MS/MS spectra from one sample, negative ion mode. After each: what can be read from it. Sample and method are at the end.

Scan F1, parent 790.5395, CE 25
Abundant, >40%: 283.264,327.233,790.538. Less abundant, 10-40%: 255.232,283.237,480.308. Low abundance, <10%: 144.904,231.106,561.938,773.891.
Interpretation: C45H77NO8P-; most likely C45H78NO8P as [M-H]-. No structure assigned. RT = 21.2 min.
Peak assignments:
- 255.232 C16H31O2-
- 283.264 C18H35O2-
- 327.233 C22H31O2-
- 480.308 C23H47NO7P-
- 790.538 C45H77NO8P- precursor

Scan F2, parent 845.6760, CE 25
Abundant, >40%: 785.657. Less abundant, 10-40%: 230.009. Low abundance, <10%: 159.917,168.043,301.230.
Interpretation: Level 3: SM 41:1;O2 | C46H93N2O6P | [M+HCOO]-. RT = 21.2 min.
Peak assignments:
- 168.043 C4H11NO4P-

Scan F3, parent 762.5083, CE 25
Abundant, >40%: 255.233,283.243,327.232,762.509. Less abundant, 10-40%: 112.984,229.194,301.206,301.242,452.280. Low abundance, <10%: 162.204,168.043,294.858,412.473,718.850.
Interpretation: C43H73NO8P-; most likely C43H74NO8P as [M-H]-. No structure assigned. Likely class: Glycerophospholipids. RT = 21.2 min.
Peak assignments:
- 168.043 C4H11NO4P-
- 255.233 C16H31O2-
- 283.243 C21H31-
- 327.232 C22H31O2-
- 452.280 C28H38NO4-
- 762.509 C43H73NO8P- precursor

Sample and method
Source: Mus musculus
Mass spectrometer: Thermo Q Exactive Plus Orbitrap
Material: liver
Treatment: 24 h fasting then N-acetylcysteine
Genotype: wild type
Method: negative mode, reversed phase C18
Time: 3 h NAC
This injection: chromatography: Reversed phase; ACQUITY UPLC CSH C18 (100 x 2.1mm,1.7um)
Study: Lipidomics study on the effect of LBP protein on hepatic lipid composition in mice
